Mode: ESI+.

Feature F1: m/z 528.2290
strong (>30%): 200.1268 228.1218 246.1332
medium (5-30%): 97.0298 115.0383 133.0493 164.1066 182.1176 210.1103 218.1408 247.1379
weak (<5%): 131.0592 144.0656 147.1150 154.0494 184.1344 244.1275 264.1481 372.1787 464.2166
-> Composition C21H38NO14+; not identified further. tR 57 s.
Assigned peaks: 246.1332 = C11H20NO5+ | 228.1218 = C11H18NO4+ | 200.1268 = C10H18NO3+ | 182.1176 = C10H16NO2+ | 164.1066 = C10H14NO+ | 154.0494 = C7H8NO3+ | 133.0493 = C5H9O4+ | 115.0383 = C5H7O3+

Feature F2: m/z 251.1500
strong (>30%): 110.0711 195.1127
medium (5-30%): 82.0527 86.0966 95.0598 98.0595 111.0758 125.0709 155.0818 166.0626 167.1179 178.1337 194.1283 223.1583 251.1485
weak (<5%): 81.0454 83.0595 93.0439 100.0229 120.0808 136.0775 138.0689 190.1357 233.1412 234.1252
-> C12H19N4O2+; most likely C12H18N4O2 as [M+H]+. No structure assigned. tR 58 s.
Ranked candidates for C12H18N4O2 [M+H]+: Cyclo(histidyl-leucyl), CC(C)CC1NC(=O)C(Cc2cnc[nH]2)NC1=O 37% | none of these 63%
Assigned peaks: 251.1485 = precursor | 195.1127 = C10H15N2O2+ | 194.1283 = C10H16N3O+ | 178.1337 = C10H16N3+ | 167.1179 = C9H15N2O+ | 155.0818 = C7H11N2O2+ | 125.0709 = C6H9N2O+ | 120.0808 = C8H10N+ | 110.0711 = C5H8N3+ | 98.0595 = C5H8NO+ | 95.0598 = C5H7N2+ | 86.0966 = C5H12N+

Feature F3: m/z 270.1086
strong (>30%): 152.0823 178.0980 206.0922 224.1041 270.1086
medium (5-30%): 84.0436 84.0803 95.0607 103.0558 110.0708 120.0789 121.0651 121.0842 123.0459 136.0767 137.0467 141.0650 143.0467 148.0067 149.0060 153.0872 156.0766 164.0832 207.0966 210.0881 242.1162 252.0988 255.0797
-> Composition C11H16N3O5+; not identified further. Likely class: Carboxylic acids and derivatives. tR 62 s.
Assigned peaks: 270.1086 = precursor | 252.0988 = C11H14N3O4+ | 206.0922 = C10H12N3O2+ | 178.0980 = C9H12N3O+ | 164.0832 = C10H12O2+• | 156.0766 = C6H10N3O2+ | 152.0823 = C7H10N3O+ | 143.0467 = C8H5N3+• | 141.0650 = C6H9N2O2+ | 137.0467 = C7H7NO2+• | 121.0651 = C8H9O+ | 110.0708 = C5H8N3+ | 95.0607 = C5H7N2+ | 84.0803 = C5H10N+ | 84.0436 = C4H6NO+

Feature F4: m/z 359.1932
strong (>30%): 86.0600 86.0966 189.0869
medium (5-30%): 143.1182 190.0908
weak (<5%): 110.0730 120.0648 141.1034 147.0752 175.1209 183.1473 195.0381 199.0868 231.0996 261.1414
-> C15H27N4O6+; most likely C15H26N4O6 as [M+H]+. No structure assigned. tR 86 s.
Ranked candidates for C15H26N4O6 [M+H]+: CC(C)CC(NC(=O)CN)C(=O)N1CC(O)CC1C(=O)NCC(=O)O (in silico) 10% | CCC(C)C(NC(=O)CN)C(=O)N1CC(O)CC1C(=O)NCC(=O)O (in silico) 4% | none of these 86%
Assigned peaks: 189.0869 = C7H13N2O4+ | 143.1182 = C7H15N2O+ | 86.0966 = C5H12N+ | 86.0600 = C4H8NO+

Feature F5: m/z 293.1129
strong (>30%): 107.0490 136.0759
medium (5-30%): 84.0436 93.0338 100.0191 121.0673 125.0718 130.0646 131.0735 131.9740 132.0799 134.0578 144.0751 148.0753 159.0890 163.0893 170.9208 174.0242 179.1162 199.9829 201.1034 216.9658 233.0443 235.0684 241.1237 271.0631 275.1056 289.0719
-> Composition C14H17N2O5+; not identified further. tR 90 s.
Assigned peaks: 233.0443 = C12H9O5+ | 148.0753 = C9H10NO+ | 136.0759 = C8H10NO+ | 132.0799 = C9H10N+ | 131.0735 = C9H9N+• | 130.0646 = C9H8N+ | 125.0718 = C6H9N2O+ | 107.0490 = C7H7O+ | 93.0338 = C6H5O+ | 84.0436 = C4H6NO+

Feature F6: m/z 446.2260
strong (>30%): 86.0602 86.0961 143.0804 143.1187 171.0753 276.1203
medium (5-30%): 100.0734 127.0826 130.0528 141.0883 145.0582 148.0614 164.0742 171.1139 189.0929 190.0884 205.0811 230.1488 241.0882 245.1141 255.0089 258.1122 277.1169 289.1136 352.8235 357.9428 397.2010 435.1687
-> C18H32N5O8+; most likely C18H31N5O8 as [M+H]+. No structure assigned. tR 107 s.
Ranked candidates for C18H31N5O8 [M+H]+: CC(C)CC(NC(=O)CN)C(=O)N1CC(O)CC1C(=O)NCC(=O)NC(CO)C(=O)O (in silico) 7% | CCC(C)C(NC(=O)CN)C(=O)N1CC(O)CC1C(=O)NCC(=O)NC(CO)C(=O)O (in silico) 4% | none of these 89%
Assigned peaks: 289.1136 = C10H17N4O6+ | 258.1122 = C15H16NO3+ | 245.1141 = C10H17N2O5+ | 230.1488 = C10H20N3O3+ | 205.0811 = C7H13N2O5+ | 171.0753 = C7H11N2O3+ | 148.0614 = C6H6N5+ | 86.0961 = C5H12N+ | 86.0602 = C4H8NO+

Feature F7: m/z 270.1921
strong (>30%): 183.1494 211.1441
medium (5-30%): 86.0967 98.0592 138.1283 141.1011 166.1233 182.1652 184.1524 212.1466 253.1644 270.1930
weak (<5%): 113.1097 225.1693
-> C12H24N5O2+; most likely C12H23N5O2 as [M+H]+. No structure assigned. Likely class: Carboxylic acids and derivatives. tR 114 s.
Ranked candidates for C12H23N5O2 [M+H]+: cyclo(L-Leu-Arg), CC(C)CC1NC(=O)C(CCCNC(=N)N)NC1=O 44% | CCC(C)C1NC(=O)C(CCCNC(=N)N)NC1=O (in silico) 7% | none of these 49%
Assigned peaks: 270.1930 = precursor | 253.1644 = C12H21N4O2+ | 211.1441 = C11H19N2O2+ | 183.1494 = C10H19N2O+ | 182.1652 = C10H20N3+ | 166.1233 = C10H16NO+ | 141.1011 = C7H13N2O+ | 138.1283 = C9H16N+ | 98.0592 = C5H8NO+ | 86.0967 = C5H12N+

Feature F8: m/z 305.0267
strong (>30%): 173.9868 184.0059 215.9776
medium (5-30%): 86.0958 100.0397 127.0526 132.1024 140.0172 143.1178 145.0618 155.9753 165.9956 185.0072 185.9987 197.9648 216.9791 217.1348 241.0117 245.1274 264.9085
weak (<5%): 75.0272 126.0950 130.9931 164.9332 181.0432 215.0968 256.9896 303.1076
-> C10H13N2O5S2+; most likely C10H12N2O5S2 as [M+H]+. No structure assigned. Likely class: Carboxylic acids and derivatives. tR 119 s.
Ranked candidates for C10H12N2O5S2 [M+H]+: NC(CSCCC(=O)c1nc(C(=O)O)cs1)C(=O)O (in silico) 22% | none of these 78%
Assigned peaks: 215.9776 = C7H6NO3S2+ | 184.0059 = C7H6NO3S+ | 165.9956 = C7H4NO2S+ | 140.0172 = C6H6NOS+ | 100.0397 = C4H6NO2+

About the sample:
Organism: Oribacterium sinus
Instrument: maXis
Preparation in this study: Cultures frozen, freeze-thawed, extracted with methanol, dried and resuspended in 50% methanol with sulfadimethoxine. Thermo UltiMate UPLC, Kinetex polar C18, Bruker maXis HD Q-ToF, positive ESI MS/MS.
Sample metadata: medium: fecal culture medium with bile salts; extract: methanol; time: 72 h anaerobic incubation; material: bacterial culture; strain: Oribacterium sinus F0268; method: polar C18 reverse phase, positive ESI, maXis Q-ToF
Title: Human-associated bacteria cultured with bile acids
